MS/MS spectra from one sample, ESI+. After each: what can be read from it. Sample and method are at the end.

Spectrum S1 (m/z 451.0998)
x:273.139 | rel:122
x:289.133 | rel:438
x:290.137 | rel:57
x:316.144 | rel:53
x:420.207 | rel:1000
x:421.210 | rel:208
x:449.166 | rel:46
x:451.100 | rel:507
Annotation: Unknown. Eluted at 1606 s.

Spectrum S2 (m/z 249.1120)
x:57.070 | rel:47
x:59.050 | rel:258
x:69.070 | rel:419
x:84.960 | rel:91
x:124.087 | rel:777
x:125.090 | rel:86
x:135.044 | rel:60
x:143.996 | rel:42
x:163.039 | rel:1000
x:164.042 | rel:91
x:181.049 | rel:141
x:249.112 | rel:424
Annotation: Ion formula C14H17O4+; adduct and structure open. May be an in-source fragment. Eluted at 1608 s.

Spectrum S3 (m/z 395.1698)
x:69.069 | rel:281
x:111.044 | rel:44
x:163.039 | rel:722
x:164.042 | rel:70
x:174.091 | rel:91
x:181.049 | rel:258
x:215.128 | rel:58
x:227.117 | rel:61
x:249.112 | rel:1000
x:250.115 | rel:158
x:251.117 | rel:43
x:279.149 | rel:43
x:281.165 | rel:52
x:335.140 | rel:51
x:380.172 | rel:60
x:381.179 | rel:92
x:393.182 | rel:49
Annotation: Fragments: 249.112 C14H17O4+, 181.049 C9H9O4+, 163.039 C9H7O3+, 69.069 C5H9+. Ion formula C20H27O8+; adduct and structure open. Eluted at 1609 s.

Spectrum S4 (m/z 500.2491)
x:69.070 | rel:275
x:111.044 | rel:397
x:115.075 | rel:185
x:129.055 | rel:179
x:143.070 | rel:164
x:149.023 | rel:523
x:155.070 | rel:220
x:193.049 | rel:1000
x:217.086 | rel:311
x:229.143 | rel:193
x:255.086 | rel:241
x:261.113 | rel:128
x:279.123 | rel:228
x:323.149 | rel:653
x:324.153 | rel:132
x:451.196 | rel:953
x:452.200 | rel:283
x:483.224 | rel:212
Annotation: Peaks explained: 451.196 C23H31O9+, 193.049 C10H9O4+. Ion C24H38NO10+, likely [M+NH4]+ of C24H34O10; structure open. Eluted at 1616 s.

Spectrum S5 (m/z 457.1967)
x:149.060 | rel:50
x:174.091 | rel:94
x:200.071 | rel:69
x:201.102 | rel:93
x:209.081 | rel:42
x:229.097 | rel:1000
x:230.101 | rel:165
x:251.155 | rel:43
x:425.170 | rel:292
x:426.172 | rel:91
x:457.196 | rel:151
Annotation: Ion C24H29N2O7+, likely [M+H]+ of C24H28N2O7; structure open. Eluted at 1616 s.

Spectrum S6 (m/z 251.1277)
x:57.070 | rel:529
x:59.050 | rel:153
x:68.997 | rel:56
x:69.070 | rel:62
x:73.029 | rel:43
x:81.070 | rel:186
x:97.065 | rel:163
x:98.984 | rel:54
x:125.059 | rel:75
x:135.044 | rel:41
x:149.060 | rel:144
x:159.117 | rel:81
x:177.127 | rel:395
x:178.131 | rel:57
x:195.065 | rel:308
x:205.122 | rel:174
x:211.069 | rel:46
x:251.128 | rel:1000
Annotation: Ion C14H19O4+, likely [M+H]+ of C14H18O4; structure open. Eluted at 1617 s.
Chance of each structure for C14H18O4 [M+H]+: 3,6-ditert-butylfuro[3,2-b]furan-2,5-dione, CC(C)(C)C1=C2OC(=O)C(C(C)(C)C)=C2OC1=O: 23%; 1,4-ditert-butylfuro[3,4-c]furan-3,6-dione, CC(C)(C)C1=C2C(=O)OC(C(C)(C)C)=C2C(=O)O1: 9%; something else: 68%

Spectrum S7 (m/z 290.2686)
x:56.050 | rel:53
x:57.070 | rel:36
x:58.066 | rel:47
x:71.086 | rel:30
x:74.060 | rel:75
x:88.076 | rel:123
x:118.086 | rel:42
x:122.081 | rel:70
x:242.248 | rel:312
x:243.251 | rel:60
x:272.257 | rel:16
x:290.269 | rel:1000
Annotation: Main product ions: 242.248 C15H32NO+, 88.076 C4H10NO+. Ion formula C16H36NO3+; adduct and structure open. Eluted at 1621 s.

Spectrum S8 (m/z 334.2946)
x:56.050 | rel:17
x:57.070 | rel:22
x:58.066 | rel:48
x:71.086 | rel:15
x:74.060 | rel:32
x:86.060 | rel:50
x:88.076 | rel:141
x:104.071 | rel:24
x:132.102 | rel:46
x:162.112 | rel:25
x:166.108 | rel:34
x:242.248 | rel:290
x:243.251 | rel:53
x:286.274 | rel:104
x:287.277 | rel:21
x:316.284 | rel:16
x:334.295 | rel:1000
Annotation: Ion formula C18H40NO4+; adduct and structure open. Eluted at 1623 s.

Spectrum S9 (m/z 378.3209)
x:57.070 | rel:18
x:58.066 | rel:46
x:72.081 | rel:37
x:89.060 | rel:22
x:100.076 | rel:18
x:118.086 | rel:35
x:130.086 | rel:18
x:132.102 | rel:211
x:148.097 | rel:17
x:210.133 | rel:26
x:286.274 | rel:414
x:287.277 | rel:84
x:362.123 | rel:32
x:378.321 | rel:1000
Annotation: Ion formula C20H44NO5+; adduct and structure open. Eluted at 1626 s.
Chance of each structure for C20H44NO5 [M]+: CCCCCCCCCCCC[N+](CCO)(CC(O)CO)CC(O)CO (in silico): 20%; something else: 80%

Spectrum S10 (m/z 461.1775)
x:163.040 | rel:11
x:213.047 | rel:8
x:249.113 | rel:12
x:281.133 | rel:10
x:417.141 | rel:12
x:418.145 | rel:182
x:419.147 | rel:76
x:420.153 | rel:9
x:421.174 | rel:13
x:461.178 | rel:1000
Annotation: No confident match or formula. Eluted at 1631 s.

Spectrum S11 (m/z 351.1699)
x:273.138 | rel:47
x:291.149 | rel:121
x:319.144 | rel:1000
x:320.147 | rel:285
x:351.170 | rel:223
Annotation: Fragments: 319.144 C20H19N2O2+, 291.149 C19H19N2O+. Ion C21H23N2O3+, likely [M+H]+ of C21H22N2O3; structure open. Eluted at 1636 s.

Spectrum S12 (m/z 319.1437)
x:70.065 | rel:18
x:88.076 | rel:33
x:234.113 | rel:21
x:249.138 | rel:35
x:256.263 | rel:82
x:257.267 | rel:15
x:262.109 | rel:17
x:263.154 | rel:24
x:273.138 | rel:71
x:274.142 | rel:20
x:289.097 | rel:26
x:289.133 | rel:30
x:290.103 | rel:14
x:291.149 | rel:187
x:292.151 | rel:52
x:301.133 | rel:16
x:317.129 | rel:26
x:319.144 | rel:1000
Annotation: Assigned ions: 291.149 C19H19N2O+, 273.138 C19H17N2+, 249.138 C17H17N2+. Ion C20H19N2O2+, likely [M+H]+ of C20H18N2O2; structure open. Eluted at 1637 s.

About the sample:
Source: Mitragyna speciosa
Instrument: Q Exactive Plus
Material: leaf
Strain: red vein
Method: positive mode, Q Exactive Plus
Project: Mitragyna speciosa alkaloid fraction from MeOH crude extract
